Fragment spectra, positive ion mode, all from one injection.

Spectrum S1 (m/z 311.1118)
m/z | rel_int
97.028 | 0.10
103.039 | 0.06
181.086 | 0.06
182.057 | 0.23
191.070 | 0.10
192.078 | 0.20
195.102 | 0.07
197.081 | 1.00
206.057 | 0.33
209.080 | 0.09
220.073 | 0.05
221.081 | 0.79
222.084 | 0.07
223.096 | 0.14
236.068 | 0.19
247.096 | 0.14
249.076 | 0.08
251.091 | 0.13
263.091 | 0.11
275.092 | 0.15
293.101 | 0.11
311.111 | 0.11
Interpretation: Composition C15H19O7+; not identified further. Retention 132 s.
Fragment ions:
  m/z 97.028 C5H5O2+
  m/z 103.039 C4H7O3+
  m/z 181.086 C10H13O3+
  m/z 182.057 C9H10O4+•
  m/z 191.070 C11H11O3+
  m/z 192.078 C11H12O3+•
  m/z 195.102 C11H15O3+
  m/z 197.081 C10H13O4+
  m/z 206.057 C11H10O4+•
  m/z 209.080 C11H13O4+
  m/z 221.081 C12H13O4+ (loss of C3H6O3)
  m/z 223.096 C12H15O4+ (loss of C3H4O3)
  m/z 236.068 C12H12O5+•
  m/z 247.096 C14H15O4+ (loss of CH2O2 + H2O)
  m/z 249.076 C13H13O5+ (loss of C2H6O2)
  m/z 251.091 C13H15O5+ (loss of C2H4O2)
  m/z 263.091 C14H15O5+ (loss of CH4O2)
  m/z 275.092 C15H15O5+ (loss of 2 H2O)
  m/z 293.101 C15H17O6+ (loss of H2O)
  m/z 311.111 precursor

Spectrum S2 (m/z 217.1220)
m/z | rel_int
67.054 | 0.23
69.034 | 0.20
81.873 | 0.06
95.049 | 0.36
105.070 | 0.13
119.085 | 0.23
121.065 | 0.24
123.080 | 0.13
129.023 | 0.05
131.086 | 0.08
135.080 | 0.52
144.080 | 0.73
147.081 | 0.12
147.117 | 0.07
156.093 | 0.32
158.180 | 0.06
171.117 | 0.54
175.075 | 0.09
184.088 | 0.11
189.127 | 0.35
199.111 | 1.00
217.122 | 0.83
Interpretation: Composition C14H17O2+; not identified further. Retention 100 s.
Fragment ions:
  m/z 67.054 C5H7+
  m/z 69.034 C4H5O+
  m/z 95.049 C6H7O+
  m/z 105.070 C8H9+
  m/z 119.085 C9H11+ (loss of C5H6O2)
  m/z 121.065 C8H9O+ (loss of C6H8O)
  m/z 123.080 C8H11O+ (loss of C6H6O)
  m/z 131.086 C10H11+ (loss of C4H6O2)
  m/z 135.080 C9H11O+ (loss of C5H6O)
  m/z 147.081 C10H11O+ (loss of C4H6O)
  m/z 147.117 C11H15+ (loss of C3H2O2)
  m/z 156.093 C12H12+•
  m/z 171.117 C13H15+ (loss of CH2O2)
  m/z 175.075 C11H11O2+ (loss of C3H6)
  m/z 184.088 C13H12O+•
  m/z 189.127 C13H17O+ (loss of CO)
  m/z 199.111 C14H15O+ (loss of H2O)
  m/z 217.122 precursor

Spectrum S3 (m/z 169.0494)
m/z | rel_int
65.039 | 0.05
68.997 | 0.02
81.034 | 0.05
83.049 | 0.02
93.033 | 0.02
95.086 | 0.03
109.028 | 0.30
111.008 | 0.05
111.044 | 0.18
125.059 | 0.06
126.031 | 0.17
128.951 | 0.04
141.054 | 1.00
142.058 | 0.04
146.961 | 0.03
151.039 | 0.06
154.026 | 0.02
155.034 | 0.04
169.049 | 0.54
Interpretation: Composition C8H9O4+; not identified further. Retention 116 s.
Fragment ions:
  m/z 65.039 C5H5+
  m/z 81.034 C5H5O+ (loss of C3H4O3)
  m/z 109.028 C6H5O2+ (loss of C2H4O2)
  m/z 111.008 C5H3O3+ (loss of C3H6O)
  m/z 111.044 C6H7O2+ (loss of C2H2O2)
  m/z 125.059 C7H9O2+ (loss of CO2)
  m/z 126.031 C6H6O3+•
  m/z 141.054 C7H9O3+ (loss of CO)
  m/z 151.039 C8H7O3+ (loss of H2O)
  m/z 169.049 precursor

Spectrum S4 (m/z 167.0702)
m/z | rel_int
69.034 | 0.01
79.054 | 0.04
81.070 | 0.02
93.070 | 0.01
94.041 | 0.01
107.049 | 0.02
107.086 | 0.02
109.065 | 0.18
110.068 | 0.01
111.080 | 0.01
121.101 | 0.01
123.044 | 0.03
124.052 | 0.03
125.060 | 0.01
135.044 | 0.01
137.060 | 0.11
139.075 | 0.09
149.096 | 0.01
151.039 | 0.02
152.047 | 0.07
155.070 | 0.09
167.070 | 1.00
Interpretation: Composition C9H11O3+; not identified further. Retention 132 s.
Fragment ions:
  m/z 69.034 C4H5O+ (loss of C5H6O2)
  m/z 79.054 C6H7+ (loss of C3H4O3)
  m/z 81.070 C6H9+ (loss of C3H2O3)
  m/z 93.070 C7H9+ (loss of C2H2O3)
  m/z 107.049 C7H7O+ (loss of C2H4O2)
  m/z 109.065 C7H9O+ (loss of C2H2O2)
  m/z 111.080 C7H11O+ (loss of C2O2)
  m/z 123.044 C7H7O2+ (loss of C2H4O)
  m/z 124.052 C7H8O2+•
  m/z 125.060 C7H9O2+ (loss of C2H2O)
  m/z 135.044 C8H7O2+ (loss of CH4O)
  m/z 137.060 C8H9O2+ (loss of CH2O)
  m/z 139.075 C8H11O2+ (loss of CO)
  m/z 151.039 C8H7O3+ (loss of CH4)
  m/z 152.047 C8H8O3+•
  m/z 167.070 precursor

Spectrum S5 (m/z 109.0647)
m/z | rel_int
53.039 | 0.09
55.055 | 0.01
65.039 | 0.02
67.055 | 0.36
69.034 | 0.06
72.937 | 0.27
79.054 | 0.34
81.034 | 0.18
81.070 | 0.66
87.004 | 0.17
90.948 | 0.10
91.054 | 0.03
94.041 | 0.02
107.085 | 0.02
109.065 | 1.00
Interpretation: Ion C7H9O+, likely [M+H]+ of C7H8O; structure open. Retention 102 s.
Candidates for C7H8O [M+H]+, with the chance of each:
  0.06 2-Allylfuran, C=CCc1ccco1
  0.04 3-prop-2-enylfuran, C=CCc1ccoc1
  0.90 not listed
Fragment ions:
  m/z 53.039 C4H5+ (loss of C3H4O)
  m/z 67.055 C5H7+ (loss of C2H2O)
  m/z 69.034 C4H5O+ (loss of C3H4)
  m/z 79.054 C6H7+ (loss of CH2O)
  m/z 81.034 C5H5O+ (loss of C2H4)
  m/z 81.070 C6H9+ (loss of CO)
  m/z 91.054 C7H7+ (loss of H2O)
  m/z 109.065 precursor

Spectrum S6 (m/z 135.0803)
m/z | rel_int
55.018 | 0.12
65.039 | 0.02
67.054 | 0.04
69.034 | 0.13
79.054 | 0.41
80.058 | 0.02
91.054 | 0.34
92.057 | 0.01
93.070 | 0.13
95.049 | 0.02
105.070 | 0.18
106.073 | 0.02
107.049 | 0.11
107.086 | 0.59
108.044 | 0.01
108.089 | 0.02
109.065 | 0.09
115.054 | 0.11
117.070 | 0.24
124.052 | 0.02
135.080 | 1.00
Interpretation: Composition C9H11O+; not identified further. Retention 133 s.
Fragment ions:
  m/z 55.018 C3H3O+ (loss of C6H8)
  m/z 67.054 C5H7+ (loss of C4H4O)
  m/z 69.034 C4H5O+ (loss of C5H6)
  m/z 79.054 C6H7+ (loss of C3H4O)
  m/z 91.054 C7H7+ (loss of C2H4O)
  m/z 93.070 C7H9+ (loss of C2H2O)
  m/z 105.070 C8H9+ (loss of CH2O)
  m/z 107.049 C7H7O+ (loss of C2H4)
  m/z 107.086 C8H11+ (loss of CO)
  m/z 109.065 C7H9O+ (loss of C2H2)
  m/z 117.070 C9H9+ (loss of H2O)
  m/z 135.080 precursor

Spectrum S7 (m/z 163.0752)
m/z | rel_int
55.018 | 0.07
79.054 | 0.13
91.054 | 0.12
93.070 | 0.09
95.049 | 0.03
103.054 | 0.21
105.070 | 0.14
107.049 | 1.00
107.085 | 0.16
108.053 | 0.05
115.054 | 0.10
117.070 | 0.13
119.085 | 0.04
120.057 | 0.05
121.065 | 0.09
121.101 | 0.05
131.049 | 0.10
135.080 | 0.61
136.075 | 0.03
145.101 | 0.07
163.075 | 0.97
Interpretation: Composition C10H11O2+; not identified further. Retention 128 s.
Fragment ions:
  m/z 55.018 C3H3O+
  m/z 79.054 C6H7+ (loss of C4H4O2)
  m/z 91.054 C7H7+ (loss of C3H4O2)
  m/z 93.070 C7H9+ (loss of C3H2O2)
  m/z 103.054 C8H7+ (loss of C2H4O2)
  m/z 105.070 C8H9+ (loss of C2H2O2)
  m/z 107.049 C7H7O+ (loss of C3H4O)
  m/z 107.085 C8H11+ (loss of C2O2)
  m/z 115.054 C9H7+ (loss of CH4O2)
  m/z 117.070 C9H9+ (loss of CH2O2)
  m/z 119.085 C9H11+ (loss of CO2)
  m/z 121.065 C8H9O+ (loss of C2H2O)
  m/z 131.049 C9H7O+ (loss of CH4O)
  m/z 135.080 C9H11O+ (loss of CO)
  m/z 163.075 precursor

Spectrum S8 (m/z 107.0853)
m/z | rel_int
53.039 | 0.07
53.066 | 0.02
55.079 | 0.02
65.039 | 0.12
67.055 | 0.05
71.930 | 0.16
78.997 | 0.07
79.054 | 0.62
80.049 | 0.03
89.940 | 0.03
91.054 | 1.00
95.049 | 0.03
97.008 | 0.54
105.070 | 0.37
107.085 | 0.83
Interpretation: Composition C8H11+; not identified further. Retention 118 s.
Candidates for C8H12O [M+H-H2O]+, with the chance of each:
  0.07 2,5-dimethylcyclohexa-2,4-dien-1-ol, CC1=CC=C(C)C(O)C1
  0.06 1,5-dimethylcyclohexa-2,4-dien-1-ol, CC1=CC=CC(C)(O)C1
  0.05 1,4-dimethylcyclohexa-2,4-dien-1-ol, CC1=CCC(C)(O)C=C1
  0.82 not listed
Fragment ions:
  m/z 53.039 C4H5+ (loss of C4H6)
  m/z 65.039 C5H5+ (loss of C3H6)
  m/z 67.055 C5H7+ (loss of C3H4)
  m/z 79.054 C6H7+ (loss of C2H4)
  m/z 91.054 C7H7+ (loss of CH4)
  m/z 107.085 precursor

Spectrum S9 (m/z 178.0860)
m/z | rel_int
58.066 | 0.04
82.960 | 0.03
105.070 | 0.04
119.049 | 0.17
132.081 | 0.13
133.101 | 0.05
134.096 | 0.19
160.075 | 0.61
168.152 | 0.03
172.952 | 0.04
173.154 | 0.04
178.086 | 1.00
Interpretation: Ion C10H12NO2+, likely [M+H]+ of C10H11NO2; structure open. Retention 107 s.
Candidates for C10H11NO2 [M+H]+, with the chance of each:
  0.06 CN1CC23CC1C=CC2=CC(=O)O3
  0.06 3-(methylaminomethyl)-3H-2-benzofuran-1-one, CNCC1OC(=O)c2ccccc21
  0.88 not listed
Fragment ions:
  m/z 58.066 C3H8N+
  m/z 105.070 C8H9+ (loss of C2H3NO2)
  m/z 119.049 C8H7O+ (loss of C2H5NO)
  m/z 132.081 C9H10N+ (loss of CH2O2)
  m/z 134.096 C9H12N+ (loss of CO2)
  m/z 160.075 C10H10NO+ (loss of H2O)
  m/z 178.086 precursor

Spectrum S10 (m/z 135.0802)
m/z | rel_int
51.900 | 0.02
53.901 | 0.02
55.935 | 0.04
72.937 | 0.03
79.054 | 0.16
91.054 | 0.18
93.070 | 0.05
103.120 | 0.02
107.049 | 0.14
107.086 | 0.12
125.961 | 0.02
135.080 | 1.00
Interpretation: Composition C9H11O+; not identified further. Retention 101 s.
Fragment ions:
  m/z 79.054 C6H7+ (loss of C3H4O)
  m/z 91.054 C7H7+ (loss of C2H4O)
  m/z 93.070 C7H9+ (loss of C2H2O)
  m/z 107.049 C7H7O+ (loss of C2H4)
  m/z 107.086 C8H11+ (loss of CO)
  m/z 135.080 precursor

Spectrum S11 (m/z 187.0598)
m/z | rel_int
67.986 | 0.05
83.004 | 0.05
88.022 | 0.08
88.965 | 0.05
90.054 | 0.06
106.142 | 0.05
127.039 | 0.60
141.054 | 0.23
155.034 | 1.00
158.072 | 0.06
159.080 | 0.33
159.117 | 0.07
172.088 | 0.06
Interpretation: Ion C8H11O5+, likely [M+H]+ of C8H10O5; structure open. Retention 105 s.
Candidates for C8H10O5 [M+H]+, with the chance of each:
  0.05 dimethyl (2Z,4E)-2-hydroxyhexa-2,4-dienedioate, COC(=O)C=CC=C(O)C(=O)OC
  0.05 4R-Talactone B, COC(=O)CC1=C(O)C(=O)OC1C
  0.90 not listed
Fragment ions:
  m/z 127.039 C6H7O3+ (loss of C2H4O2)
  m/z 141.054 C7H9O3+ (loss of CH2O2)
  m/z 155.034 C7H7O4+ (loss of CH4O)

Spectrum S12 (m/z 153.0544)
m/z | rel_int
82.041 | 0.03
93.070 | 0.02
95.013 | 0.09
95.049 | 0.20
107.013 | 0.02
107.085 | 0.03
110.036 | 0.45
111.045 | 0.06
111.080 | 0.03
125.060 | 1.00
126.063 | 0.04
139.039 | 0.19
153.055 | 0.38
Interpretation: Composition C8H9O3+; not identified further. Retention 122 s.
Fragment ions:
  m/z 95.013 C5H3O2+ (loss of C3H6O)
  m/z 95.049 C6H7O+ (loss of C2H2O2)
  m/z 110.036 C6H6O2+•
  m/z 111.045 C6H7O2+ (loss of C2H2O)
  m/z 125.060 C7H9O2+ (loss of CO)
  m/z 139.039 C7H7O3+ (loss of CH2)
  m/z 153.055 precursor

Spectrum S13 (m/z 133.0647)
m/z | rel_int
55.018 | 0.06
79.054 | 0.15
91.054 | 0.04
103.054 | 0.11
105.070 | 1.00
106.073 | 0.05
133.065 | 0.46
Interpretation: Composition C9H9O+; not identified further. Retention 135 s.
Fragment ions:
  m/z 55.018 C3H3O+ (loss of C6H6)
  m/z 79.054 C6H7+ (loss of C3H2O)
  m/z 103.054 C8H7+ (loss of CH2O)
  m/z 105.070 C8H9+ (loss of CO)
  m/z 133.065 precursor

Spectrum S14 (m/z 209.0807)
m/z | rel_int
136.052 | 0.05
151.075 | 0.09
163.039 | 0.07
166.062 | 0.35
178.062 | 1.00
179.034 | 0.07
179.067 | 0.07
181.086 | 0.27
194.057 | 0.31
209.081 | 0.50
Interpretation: Composition C11H13O4+; not identified further. Retention 133 s.
Fragment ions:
  m/z 151.075 C9H11O2+ (loss of C2H2O2)
  m/z 163.039 C9H7O3+ (loss of C2H6O)
  m/z 166.062 C9H10O3+•
  m/z 178.062 C10H10O3+•
  m/z 179.034 C9H7O4+ (loss of C2H6)
  m/z 181.086 C10H13O3+ (loss of CO)
  m/z 194.057 C10H10O4+•
  m/z 209.081 precursor

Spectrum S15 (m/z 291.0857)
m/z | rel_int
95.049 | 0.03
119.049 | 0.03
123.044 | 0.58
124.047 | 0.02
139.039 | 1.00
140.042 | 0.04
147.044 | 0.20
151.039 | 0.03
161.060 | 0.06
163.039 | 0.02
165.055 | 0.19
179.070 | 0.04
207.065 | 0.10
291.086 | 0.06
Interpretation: epicatechin, C15H14O6, [M+H]+, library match (level 2). SMILES Oc1cc(O)c2c(c1)OC(c1ccc(O)c(O)c1)C(O)C2 The spectrum does not separate it from 3`,4,4`,5,7-Pentahydroxyflavan (Oc1cc(O)c2c(c1)OC(c1ccc(O)c(O)c1)CC2O). Retention 104 s.
Fragment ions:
  m/z 95.049 C6H7O+
  m/z 119.049 C8H7O+
  m/z 123.044 C7H7O2+
  m/z 139.039 C7H7O3+
  m/z 147.044 C9H7O2+
  m/z 151.039 C8H7O3+
  m/z 161.060 C10H9O2+
  m/z 163.039 C9H7O3+
  m/z 165.055 C9H9O3+
  m/z 179.070 C10H11O3+
  m/z 207.065 C11H11O4+ (loss of C4H4O2)
  m/z 291.086 precursor

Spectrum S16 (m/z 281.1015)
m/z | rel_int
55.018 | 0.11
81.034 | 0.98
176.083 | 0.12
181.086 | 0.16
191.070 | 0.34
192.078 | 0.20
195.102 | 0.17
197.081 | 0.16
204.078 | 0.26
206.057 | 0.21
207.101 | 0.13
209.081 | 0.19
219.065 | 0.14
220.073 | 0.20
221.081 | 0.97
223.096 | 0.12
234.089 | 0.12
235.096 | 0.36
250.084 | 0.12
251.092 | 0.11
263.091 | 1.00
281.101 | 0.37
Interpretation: Composition C14H17O6+; not identified further. Retention 131 s.
Fragment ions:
  m/z 55.018 C3H3O+
  m/z 81.034 C5H5O+
  m/z 176.083 C11H12O2+•
  m/z 181.086 C10H13O3+
  m/z 191.070 C11H11O3+ (loss of C3H6O3)
  m/z 192.078 C11H12O3+•
  m/z 195.102 C11H15O3+ (loss of C3H2O3)
  m/z 197.081 C10H13O4+ (loss of C4H4O2)
  m/z 204.078 C12H12O3+•
  m/z 206.057 C11H10O4+•
  m/z 207.101 C12H15O3+ (loss of C2H2O3)
  m/z 209.081 C11H13O4+ (loss of C3H4O2)
  m/z 219.065 C12H11O4+ (loss of C2H6O2)
  m/z 220.073 C12H12O4+•
  m/z 221.081 C12H13O4+ (loss of C2H4O2)
  m/z 223.096 C12H15O4+ (loss of C2H2O2)
  m/z 234.089 C13H14O4+•
  m/z 235.096 C13H15O4+ (loss of CH2O2)
  m/z 250.084 C13H14O5+•
  m/z 251.092 C13H15O5+ (loss of CH2O)
  m/z 263.091 C14H15O5+ (loss of H2O)
  m/z 281.101 precursor

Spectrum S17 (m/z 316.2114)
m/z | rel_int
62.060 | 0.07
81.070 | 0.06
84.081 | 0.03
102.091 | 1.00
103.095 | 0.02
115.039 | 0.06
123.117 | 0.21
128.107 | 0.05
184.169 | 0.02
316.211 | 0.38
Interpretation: Ion C16H30NO5+, likely [M+H]+ of C16H29NO5; structure open. Class: Fatty Acyls. Retention 124 s.
Candidates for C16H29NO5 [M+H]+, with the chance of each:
  0.11 COC(=O)CCC(=O)OCCN1C(C)(C)CC(O)CC1(C)C
  0.03 CC1(C)CC(OC(=O)CCCC(=O)O)CC(C)(C)N1CCO (in silico)
  0.03 COC(=O)CCC(=O)OC1CC(C)(C)N(CCO)C(C)(C)C1 (in silico)
  0.83 not listed
Fragment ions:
  m/z 62.060 C2H8NO+
  m/z 81.070 C6H9+
  m/z 102.091 C5H12NO+
  m/z 115.039 C5H7O3+
  m/z 123.117 C9H15+
  m/z 128.107 C7H14NO+
  m/z 316.211 precursor

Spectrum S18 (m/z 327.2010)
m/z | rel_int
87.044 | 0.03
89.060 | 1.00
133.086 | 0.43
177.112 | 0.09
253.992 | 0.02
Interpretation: [M+H]+ of C14H30O8: heptaethylene glycol, OCCOCCOCCOCCOCCOCCOCCO. Class: Organooxygen compounds. Retention 136 s.
Candidates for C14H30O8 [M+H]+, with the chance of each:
  0.97 heptaethylene glycol, OCCOCCOCCOCCOCCOCCOCCO
  0.03 not listed
Fragment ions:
  m/z 89.060 C4H9O2+ from *CCOCCO
  m/z 133.086 C6H13O3+ from *CCOCCOCCO
  m/z 177.112 C8H17O4+ from *CCOCCOCCOCCO

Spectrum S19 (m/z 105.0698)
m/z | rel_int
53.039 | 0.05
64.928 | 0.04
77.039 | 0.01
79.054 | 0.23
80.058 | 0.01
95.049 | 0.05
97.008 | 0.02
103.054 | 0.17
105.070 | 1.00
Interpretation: Composition C8H9+; not identified further. Retention 129 s.
Fragment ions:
  m/z 53.039 C4H5+ (loss of C4H4)
  m/z 79.054 C6H7+ (loss of C2H2)
  m/z 105.070 precursor

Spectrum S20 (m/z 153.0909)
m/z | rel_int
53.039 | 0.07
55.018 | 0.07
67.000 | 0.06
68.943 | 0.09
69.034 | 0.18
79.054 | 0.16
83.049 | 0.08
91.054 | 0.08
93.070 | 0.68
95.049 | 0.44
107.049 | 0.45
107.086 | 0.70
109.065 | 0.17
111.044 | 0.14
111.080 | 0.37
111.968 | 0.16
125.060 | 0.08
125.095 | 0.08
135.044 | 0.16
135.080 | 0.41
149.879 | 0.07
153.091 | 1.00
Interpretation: Composition C9H13O2+; not identified further. Retention 113 s.
Fragment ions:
  m/z 53.039 C4H5+
  m/z 55.018 C3H3O+ (loss of C6H10O)
  m/z 69.034 C4H5O+ (loss of C5H8O)
  m/z 79.054 C6H7+ (loss of C3H6O2)
  m/z 83.049 C5H7O+ (loss of C4H6O)
  m/z 91.054 C7H7+ (loss of C2H6O2)
  m/z 93.070 C7H9+ (loss of C2H4O2)
  m/z 95.049 C6H7O+ (loss of C3H6O)
  m/z 107.049 C7H7O+ (loss of C2H6O)
  m/z 107.086 C8H11+ (loss of CH2O2)
  m/z 109.065 C7H9O+ (loss of C2H4O)
  m/z 111.044 C6H7O2+ (loss of C3H6)
  m/z 111.080 C7H11O+ (loss of C2H2O)
  m/z 125.060 C7H9O2+ (loss of C2H4)
  m/z 125.095 C8H13O+ (loss of CO)
  m/z 135.080 C9H11O+ (loss of H2O)
  m/z 153.091 precursor

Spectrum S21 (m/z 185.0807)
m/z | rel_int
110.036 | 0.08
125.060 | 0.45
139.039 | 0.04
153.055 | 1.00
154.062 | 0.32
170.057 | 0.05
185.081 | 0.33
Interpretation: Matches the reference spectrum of 3,4,5-Trimethoxyphenol. Formula C9H12O4, ion [M+H]+, structure COc1cc(O)cc(OC)c1OC. Retention 116 s.
Fragment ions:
  m/z 125.060 C7H9O2+ (loss of C2H4O2)
  m/z 139.039 C7H7O3+ (loss of C2H6O)
  m/z 153.055 C8H9O3+ (loss of CH4O)
  m/z 154.062 C8H10O3+•
  m/z 185.081 precursor

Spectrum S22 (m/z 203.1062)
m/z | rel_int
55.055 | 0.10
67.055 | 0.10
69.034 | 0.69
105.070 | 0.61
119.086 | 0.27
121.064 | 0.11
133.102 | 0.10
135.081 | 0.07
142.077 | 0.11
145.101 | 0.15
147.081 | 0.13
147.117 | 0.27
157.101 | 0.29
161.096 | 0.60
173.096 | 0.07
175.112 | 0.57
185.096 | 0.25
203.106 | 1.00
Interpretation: Composition C13H15O2+; not identified further. Retention 101 s.
Fragment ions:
  m/z 55.055 C4H7+
  m/z 67.055 C5H7+
  m/z 69.034 C4H5O+
  m/z 105.070 C8H9+ (loss of C5H6O2)
  m/z 119.086 C9H11+ (loss of C4H4O2)
  m/z 121.064 C8H9O+ (loss of C5H6O)
  m/z 133.102 C10H13+ (loss of C3H2O2)
  m/z 135.081 C9H11O+ (loss of C4H4O)
  m/z 142.077 C11H10+•
  m/z 145.101 C11H13+ (loss of C2H2O2)
  m/z 147.081 C10H11O+ (loss of C3H4O)
  m/z 147.117 C11H15+ (loss of C2O2)
  m/z 157.101 C12H13+ (loss of CH2O2)
  m/z 161.096 C11H13O+ (loss of C2H2O)
  m/z 173.096 C12H13O+ (loss of CH2O)
  m/z 175.112 C12H15O+ (loss of CO)
  m/z 185.096 C13H13O+ (loss of H2O)
  m/z 203.106 precursor

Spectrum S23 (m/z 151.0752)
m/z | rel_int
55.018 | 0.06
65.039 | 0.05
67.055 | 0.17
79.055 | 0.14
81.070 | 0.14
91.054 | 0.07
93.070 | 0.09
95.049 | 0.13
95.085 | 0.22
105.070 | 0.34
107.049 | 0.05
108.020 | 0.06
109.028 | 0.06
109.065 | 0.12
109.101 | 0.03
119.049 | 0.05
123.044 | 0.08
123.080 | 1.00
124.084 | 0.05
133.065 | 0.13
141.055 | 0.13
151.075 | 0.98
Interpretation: Composition C9H11O2+; not identified further. Retention 128 s.
Fragment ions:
  m/z 55.018 C3H3O+ (loss of C6H8O)
  m/z 65.039 C5H5+ (loss of C4H6O2)
  m/z 67.055 C5H7+ (loss of C4H4O2)
  m/z 79.055 C6H7+ (loss of C3H4O2)
  m/z 81.070 C6H9+ (loss of C3H2O2)
  m/z 91.054 C7H7+ (loss of C2H4O2)
  m/z 93.070 C7H9+ (loss of C2H2O2)
  m/z 95.049 C6H7O+ (loss of C3H4O)
  m/z 95.085 C7H11+ (loss of C2O2)
  m/z 105.070 C8H9+ (loss of CH2O2)
  m/z 107.049 C7H7O+ (loss of C2H4O)
  m/z 109.028 C6H5O2+ (loss of C3H6)
  m/z 109.065 C7H9O+ (loss of C2H2O)
  m/z 119.049 C8H7O+ (loss of CH4O)
  m/z 123.044 C7H7O2+ (loss of C2H4)
  m/z 123.080 C8H11O+ (loss of CO)
  m/z 133.065 C9H9O+ (loss of H2O)
  m/z 151.075 precursor

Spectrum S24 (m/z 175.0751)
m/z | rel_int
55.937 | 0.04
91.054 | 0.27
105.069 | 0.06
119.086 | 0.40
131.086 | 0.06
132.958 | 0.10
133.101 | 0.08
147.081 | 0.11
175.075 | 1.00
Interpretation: Composition C11H11O2+; not identified further. Class: Coumarins and derivatives. Retention 104 s.
Fragment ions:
  m/z 91.054 C7H7+ (loss of C4H4O2)
  m/z 105.069 C8H9+ (loss of C3H2O2)
  m/z 119.086 C9H11+ (loss of C2O2)
  m/z 131.086 C10H11+ (loss of CO2)
  m/z 147.081 C10H11O+ (loss of CO)
  m/z 175.075 precursor

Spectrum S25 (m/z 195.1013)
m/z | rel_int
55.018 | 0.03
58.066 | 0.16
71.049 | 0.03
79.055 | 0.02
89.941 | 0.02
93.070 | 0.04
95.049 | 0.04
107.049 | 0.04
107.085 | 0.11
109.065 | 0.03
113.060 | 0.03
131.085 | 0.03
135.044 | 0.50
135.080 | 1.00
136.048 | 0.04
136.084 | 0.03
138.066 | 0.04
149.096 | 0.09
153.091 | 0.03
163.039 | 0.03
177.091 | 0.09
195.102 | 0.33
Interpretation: Ion C11H15O3+, likely [M+H]+ of C11H14O3; structure open. Retention 110 s.
Fragment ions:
  m/z 93.070 C7H9+
  m/z 95.049 C6H7O+
  m/z 107.049 C7H7O+ (loss of C4H8O2)
  m/z 107.085 C8H11+ (loss of C3H4O3)
  m/z 135.044 C8H7O2+ (loss of C3H8O)
  m/z 135.080 C9H11O+ (loss of C2H4O2)
  m/z 149.096 C10H13O+ (loss of CH2O2)
  m/z 177.091 C11H13O2+ (loss of H2O)
  m/z 195.102 precursor

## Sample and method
Source: Homo sapiens
Acquired on: Q Exactive
Run details: method: C18 reverse phase, positive mode, Q Exactive; time: visit 2; extract: ethanol-water (9:1); material: stool; treatment: sleep restriction/sleep loss
Data set: ONR Primary - Stool
